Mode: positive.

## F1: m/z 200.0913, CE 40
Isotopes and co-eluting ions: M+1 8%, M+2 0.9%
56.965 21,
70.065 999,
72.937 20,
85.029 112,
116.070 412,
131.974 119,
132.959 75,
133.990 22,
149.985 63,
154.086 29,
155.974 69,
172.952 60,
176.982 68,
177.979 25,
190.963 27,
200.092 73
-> Likely formula C9H13NO4 ([M+H]+, ion C9H14NO4+). It comes off at 1.9 min.
Structure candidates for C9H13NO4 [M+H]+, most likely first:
  1-(4-oxobutanoyl)pyrrolidine-2-carboxylic acid, O=CCCC(=O)N1CCCC1C(=O)O, p=18%
  1-(3-oxobutanoyl)pyrrolidine-2-carboxylic acid, CC(=O)CC(=O)N1CCCC1C(=O)O (in silico), p=3%
  not listed, p=79%
Peaks:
  200.092: precursor
  116.070: C5H10NO2+ (C4H4O2 lost)
  85.029: C4H5O2+ (C5H9NO2 lost)
  70.065: C4H8N+ (C5H6O4 lost)

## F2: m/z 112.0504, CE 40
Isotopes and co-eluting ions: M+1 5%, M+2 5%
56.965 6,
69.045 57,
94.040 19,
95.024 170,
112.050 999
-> Ion formula C4H6N3O+; adduct and structure open. Class: Diazines. Possibly formed in the source. It comes off at 2.2 min.
Peaks:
  112.050: precursor
  95.024: C4H3N2O+ (NH3 lost)
  94.040: C4H4N3+ (H2O lost)
  69.045: C3H5N2+ (HNCO lost)

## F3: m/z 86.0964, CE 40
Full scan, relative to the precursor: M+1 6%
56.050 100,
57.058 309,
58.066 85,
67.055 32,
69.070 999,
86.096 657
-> Ion formula C5H12N+; adduct and structure open. It comes off at 2.2 min.
Peaks:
  86.096: precursor
  69.070: C5H9+ (NH3 lost)
  58.066: C3H8N+ (C2H4 lost)
  56.050: C3H6N+ (C2H6 lost)

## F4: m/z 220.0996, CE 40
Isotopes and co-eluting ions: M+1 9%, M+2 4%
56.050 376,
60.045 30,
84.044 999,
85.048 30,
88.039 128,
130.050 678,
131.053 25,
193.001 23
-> Ion formula C9H18NO3S+; adduct and structure open. Class: Carboxylic acids and derivatives. It comes off at 2.3 min.
Structure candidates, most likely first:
  CCC[S+](C)CC(NC(C)=O)C(=O)O as [M]+ (in silico), p=9%
  2-acetamido-3-butan-2-ylsulfanylpropanoic acid, CCC(C)SCC(NC(C)=O)C(=O)O as [M+H]+, p=6%
  2-acetamido-3-butylsulfanylpropanoic acid, CCCCSCC(NC(C)=O)C(=O)O as [M+H]+, p=5%
  CC[S+](CC)CC(NC(C)=O)C(=O)O as [M]+ (in silico), p=4%
  not listed, p=76%
Peaks:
  130.050: C5H8NO3+ (C4H10S lost)
  88.039: C3H6NO2+ (C6H12OS lost)
  84.044: C4H6NO+ (C5H12O2S lost)
  56.050: C3H6N+ (C6H12O3S lost)

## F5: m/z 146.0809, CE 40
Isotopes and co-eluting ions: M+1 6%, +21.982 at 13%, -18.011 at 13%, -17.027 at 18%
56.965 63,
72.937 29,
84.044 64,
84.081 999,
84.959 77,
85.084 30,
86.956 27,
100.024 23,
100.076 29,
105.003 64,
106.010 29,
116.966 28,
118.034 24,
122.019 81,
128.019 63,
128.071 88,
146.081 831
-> Ion formula C6H12NO3+; adduct and structure open. It comes off at 2.3 min.
Peaks:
  146.081: precursor
  128.071: C6H10NO2+ (H2O lost)
  84.081: C5H10N+ (CH2O3 lost)
  84.044: C4H6NO+ (C2H6O2 lost)

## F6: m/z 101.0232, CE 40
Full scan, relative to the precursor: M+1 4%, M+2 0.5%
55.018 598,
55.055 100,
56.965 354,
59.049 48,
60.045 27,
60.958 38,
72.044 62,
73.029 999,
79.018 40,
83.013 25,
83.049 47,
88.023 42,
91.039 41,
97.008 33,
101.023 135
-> Ion formula C4H5O3+; adduct and structure open. It comes off at 2.3 min.
Structure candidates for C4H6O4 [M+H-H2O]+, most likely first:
  Succinic acid, O=C(O)CCC(=O)O, p=30%
  Methylmalonic acid, CC(C(=O)O)C(=O)O, p=6%
  not listed, p=64%
Peaks:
  101.023: precursor
  73.029: C3H5O2+ (CO lost)
  55.018: C3H3O+ (CH2O2 lost)

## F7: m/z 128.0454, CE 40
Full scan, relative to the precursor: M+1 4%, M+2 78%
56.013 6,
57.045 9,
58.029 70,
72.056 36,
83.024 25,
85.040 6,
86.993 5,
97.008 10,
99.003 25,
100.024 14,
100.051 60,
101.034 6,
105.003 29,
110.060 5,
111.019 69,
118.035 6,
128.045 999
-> Ion formula C4H6N3O2+; adduct and structure open. Class: Diazines. It comes off at 2.3 min.
Peaks:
  128.045: precursor
  111.019: C4H3N2O2+ (NH3 lost)
  101.034: C3H5N2O2+ (HCN lost)
  100.051: C3H6N3O+ (CO lost)
  85.040: C3H5N2O+ (HNCO lost)
  83.024: C3H3N2O+ (CH3NO lost)
  58.029: C2H4NO+ (C2H2N2O lost)
  57.045: C2H5N2+ (C2HNO2 lost)
  56.013: C2H2NO+ (C2H4N2O lost)

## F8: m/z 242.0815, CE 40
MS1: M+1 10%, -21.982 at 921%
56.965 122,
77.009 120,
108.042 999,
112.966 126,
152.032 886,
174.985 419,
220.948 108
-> Ion formula C9H17NNaO3S+; adduct and structure open. This ion alone may not settle the call. It comes off at 2.3 min.
Peaks:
  152.032: C5H7NNaO3+ (C4H10S lost)
  112.966: C2H2NaO2S+ (C7H15NO lost)
  108.042: C4H7NNaO+ (C5H10O2S lost)

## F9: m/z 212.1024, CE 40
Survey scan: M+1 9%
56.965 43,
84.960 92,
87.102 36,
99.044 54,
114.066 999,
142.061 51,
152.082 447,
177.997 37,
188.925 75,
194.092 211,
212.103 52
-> Best ion formula, uncertain: C9H14N3O3+. It comes off at 2.5 min.
Peaks:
  212.103: precursor
  194.092: C9H12N3O2+ (H2O lost)
  152.082: C7H10N3O+ (C2H4O2 lost)
  142.061: C5H8N3O2+ (C4H6O lost)
  114.066: C4H8N3O+ (C5H6O2 lost)
  99.044: C5H7O2+ (C4H7N3O lost)

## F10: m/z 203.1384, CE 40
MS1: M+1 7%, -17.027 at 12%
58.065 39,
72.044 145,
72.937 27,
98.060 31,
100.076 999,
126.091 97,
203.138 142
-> Ion formula C9H19N2O3+; adduct and structure open. Class: Carboxylic acids and derivatives. It comes off at 2.5 min.
Peaks:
  203.138: precursor
  126.091: C7H12NO+ (C2H7NO2 lost)
  100.076: C5H10NO+ (C4H9NO2 lost)
  72.044: C3H6NO+ (C6H13NO2 lost)

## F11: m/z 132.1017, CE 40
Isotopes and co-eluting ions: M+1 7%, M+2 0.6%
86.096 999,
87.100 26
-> Likely formula C6H13NO2 ([M+H]+, ion C6H14NO2+). Class: Carboxylic acids and derivatives. It comes off at 2.6 min.
Structure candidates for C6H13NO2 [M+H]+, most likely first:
  Leucine, CC(C)CC(N)C(=O)O, p=50%
  Isoleucine, CCC(C)C(N)C(=O)O, p=6%
  not listed, p=44%
Peaks:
  86.096: C5H12N+ (CH2O2 lost)

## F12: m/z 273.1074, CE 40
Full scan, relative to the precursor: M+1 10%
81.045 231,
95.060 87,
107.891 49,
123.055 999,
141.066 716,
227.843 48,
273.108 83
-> Likely formula C11H16N2O6 ([M+H]+, ion C11H17N2O6+). It comes off at 2.7 min.
Structure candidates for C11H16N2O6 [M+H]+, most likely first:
  O=C(O)CCc1cn(C2OC(CO)C(O)C2O)cn1 (in silico), p=18%
  not listed, p=82%
Peaks:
  273.108: precursor
  141.066: C6H9N2O2+ (C5H8O4 lost)
  123.055: C6H7N2O+ (C5H10O5 lost)
  95.060: C5H7N2+ (C6H10O6 lost)
  81.045: C4H5N2+ (C7H12O6 lost)

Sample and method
Sample origin: Canis lupus familiaris
MS platform: Thermo Q Exactive Orbitrap
Sample: material: serum; chromatography: Reversed phase; ACE Excel 2 C18-PFP (100 x 2.1mm, 2um)
Project: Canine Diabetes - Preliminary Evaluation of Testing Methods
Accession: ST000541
